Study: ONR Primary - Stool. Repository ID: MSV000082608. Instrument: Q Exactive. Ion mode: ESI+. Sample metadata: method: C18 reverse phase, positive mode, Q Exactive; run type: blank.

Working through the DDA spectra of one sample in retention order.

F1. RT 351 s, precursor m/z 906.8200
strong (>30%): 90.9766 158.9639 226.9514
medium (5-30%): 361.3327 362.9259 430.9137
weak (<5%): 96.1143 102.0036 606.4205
Unassigned.

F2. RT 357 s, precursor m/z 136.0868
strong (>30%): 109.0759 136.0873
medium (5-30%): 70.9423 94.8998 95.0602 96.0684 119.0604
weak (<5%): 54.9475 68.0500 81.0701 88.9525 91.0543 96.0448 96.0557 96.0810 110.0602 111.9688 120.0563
The ion is C7H10N3+. (p = 1.00)

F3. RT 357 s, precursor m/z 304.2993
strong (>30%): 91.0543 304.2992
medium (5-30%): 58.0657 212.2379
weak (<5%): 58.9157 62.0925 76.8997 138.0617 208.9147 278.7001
Main product ions: 212.2379 C14H30N+, 91.0543 C7H7+, 58.0657 C3H8N+. Benzododecinium, CCCCCCCCCCCC[N+](C)(C)Cc1ccccc1 or a close isomer (C21H38N, [M]+). Likely class: Benzene and substituted derivatives. (p = 0.94).
Structure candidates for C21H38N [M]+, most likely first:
- Benzododecinium, CCCCCCCCCCCC[N+](C)(C)Cc1ccccc1 0.47
- something else 0.53

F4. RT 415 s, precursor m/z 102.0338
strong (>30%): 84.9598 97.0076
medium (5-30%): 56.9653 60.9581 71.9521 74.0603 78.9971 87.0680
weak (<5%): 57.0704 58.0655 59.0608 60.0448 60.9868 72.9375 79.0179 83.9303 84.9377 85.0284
No annotation.

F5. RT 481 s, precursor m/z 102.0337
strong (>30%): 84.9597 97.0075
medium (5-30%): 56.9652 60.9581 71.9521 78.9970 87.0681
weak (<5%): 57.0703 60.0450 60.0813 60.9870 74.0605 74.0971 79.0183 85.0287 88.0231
Not annotated.

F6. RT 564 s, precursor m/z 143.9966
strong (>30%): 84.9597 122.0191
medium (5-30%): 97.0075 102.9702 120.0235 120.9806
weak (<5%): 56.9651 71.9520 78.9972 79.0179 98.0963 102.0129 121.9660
Not annotated.

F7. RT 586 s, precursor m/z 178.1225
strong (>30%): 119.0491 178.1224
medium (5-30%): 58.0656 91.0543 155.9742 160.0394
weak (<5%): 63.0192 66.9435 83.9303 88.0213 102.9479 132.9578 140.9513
The ion is C11H16NO+. (p = 1.00).
Structure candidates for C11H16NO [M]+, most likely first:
- trimethyl(phenacyl)azanium, C[N+](C)(C)CC(=O)c1ccccc1 0.23
- (3-formylphenyl)methyl-trimethylazanium, C[N+](C)(C)Cc1cccc(C=O)c1 0.18
- (2-formylphenyl)methyl-trimethylazanium, C[N+](C)(C)Cc1ccccc1C=O 0.17
- (4-formylphenyl)methyl-trimethylazanium, C[N+](C)(C)Cc1ccc(C=O)cc1 0.04
- something else 0.38

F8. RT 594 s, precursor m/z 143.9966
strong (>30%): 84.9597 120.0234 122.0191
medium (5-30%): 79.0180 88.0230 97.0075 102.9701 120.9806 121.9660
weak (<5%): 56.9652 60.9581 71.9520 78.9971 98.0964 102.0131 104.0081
Unknown.

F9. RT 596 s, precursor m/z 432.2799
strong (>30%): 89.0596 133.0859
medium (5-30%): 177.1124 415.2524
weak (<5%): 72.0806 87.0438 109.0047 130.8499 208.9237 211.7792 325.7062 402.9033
Nonaethylene glycol, OCCOCCOCCOCCOCCOCCOCCOCCOCCO or a close isomer (C18H38O10, [M+NH4]+). Likely class: Organooxygen compounds. (p = 0.93).
Structure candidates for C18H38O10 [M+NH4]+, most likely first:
- Nonaethylene glycol, OCCOCCOCCOCCOCCOCCOCCOCCOCCO 0.43
- something else 0.57

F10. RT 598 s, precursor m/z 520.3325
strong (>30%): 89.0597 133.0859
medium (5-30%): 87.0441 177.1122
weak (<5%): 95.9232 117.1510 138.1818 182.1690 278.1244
undecaethylene glycol, OCCOCCOCCOCCOCCOCCOCCOCCOCCOCCOCCO or a close isomer (C22H46O12, [M+NH4]+). Likely class: Organooxygen compounds. (p = 0.95).
Structure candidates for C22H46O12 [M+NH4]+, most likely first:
- undecaethylene glycol, OCCOCCOCCOCCOCCOCCOCCOCCOCCOCCOCCO 0.47
- something else 0.53

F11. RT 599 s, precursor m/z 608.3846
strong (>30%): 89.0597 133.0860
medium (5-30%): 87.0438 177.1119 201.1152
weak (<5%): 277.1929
Fragments: 133.0860 C6H13O3+, 89.0597 C4H9O2+. HO-PEG13-OH, OCCOCCOCCOCCOCCOCCOCCOCCOCCOCCOCCOCCOCCO or a close isomer (C26H54O14, [M+NH4]+). Likely class: Organooxygen compounds. (p = 0.97).
Structure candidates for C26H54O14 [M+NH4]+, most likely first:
- HO-PEG13-OH, OCCOCCOCCOCCOCCOCCOCCOCCOCCOCCOCCOCCOCCO 0.48
- something else 0.52

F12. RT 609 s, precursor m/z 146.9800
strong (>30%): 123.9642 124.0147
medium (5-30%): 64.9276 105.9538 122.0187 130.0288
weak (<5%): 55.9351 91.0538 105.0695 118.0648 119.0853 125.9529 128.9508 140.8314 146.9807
No confident match or formula.

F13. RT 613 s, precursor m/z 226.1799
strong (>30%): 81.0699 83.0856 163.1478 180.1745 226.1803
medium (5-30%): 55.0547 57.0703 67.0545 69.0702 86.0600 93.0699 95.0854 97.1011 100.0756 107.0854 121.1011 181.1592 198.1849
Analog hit: FA 13:1;O2 | [M+H-H2O]+ | delta -0.9840 | +HN -O. Ion formula C13H24NO2+. Most simply O replaced by NH (such as acid to amide), position undetermined. The link is tentative.

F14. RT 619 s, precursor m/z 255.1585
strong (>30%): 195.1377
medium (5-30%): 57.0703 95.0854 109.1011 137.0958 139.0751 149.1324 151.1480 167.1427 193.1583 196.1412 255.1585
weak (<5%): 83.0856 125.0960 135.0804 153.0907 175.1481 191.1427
The ion is C14H23O4+. (p = 0.99)

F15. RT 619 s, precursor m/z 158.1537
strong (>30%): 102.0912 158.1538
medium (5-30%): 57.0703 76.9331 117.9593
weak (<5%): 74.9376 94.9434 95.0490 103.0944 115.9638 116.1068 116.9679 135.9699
Ion C9H20NO+, likely [M+H]+ of C9H19NO; structure open. (p = 0.91)

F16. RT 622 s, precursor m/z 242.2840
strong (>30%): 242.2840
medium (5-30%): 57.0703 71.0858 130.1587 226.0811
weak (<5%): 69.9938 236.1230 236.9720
The ion is C16H36N+. (p = 1.00)

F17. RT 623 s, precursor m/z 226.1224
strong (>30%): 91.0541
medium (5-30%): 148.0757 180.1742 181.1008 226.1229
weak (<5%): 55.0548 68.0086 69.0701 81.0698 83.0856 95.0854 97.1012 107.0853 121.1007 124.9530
Fragment formulas: 181.1008 C14H13+, 148.0757 C9H10NO+, 91.0541 C7H7+, 83.0856 C6H11+. The ion is C15H16NO+. (p = 1.00)

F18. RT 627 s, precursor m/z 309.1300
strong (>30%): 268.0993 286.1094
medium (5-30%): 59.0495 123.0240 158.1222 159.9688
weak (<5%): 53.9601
Unassigned.

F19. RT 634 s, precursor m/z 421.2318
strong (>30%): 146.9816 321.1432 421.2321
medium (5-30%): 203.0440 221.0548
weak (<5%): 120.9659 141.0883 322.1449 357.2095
Fragment formulas: 321.1432 C12H27NaO6P+, 221.0548 C6H15NaO5P+, 203.0440 C6H13NaO4P+, 146.9816 C2H5NaO4P+, 141.0883 C6H14NaO2+. Ion C18H39NaO7P+, likely [M+Na]+ of C18H39O7P; structure open. (p = 1.00)

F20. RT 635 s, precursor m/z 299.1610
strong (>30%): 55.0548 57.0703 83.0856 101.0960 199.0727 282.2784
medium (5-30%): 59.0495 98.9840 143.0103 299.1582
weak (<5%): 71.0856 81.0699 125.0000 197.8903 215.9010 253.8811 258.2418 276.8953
Assigned ions: 199.0727 C6H16O5P+, 101.0960 C6H13O+, 57.0703 C4H9+. [M+H]+, C12H27O6P, CCCCOCCOP(=O)(O)OCCOCCCC, Bis(2-butoxyethyl) hydrogen phosphate [level 2]
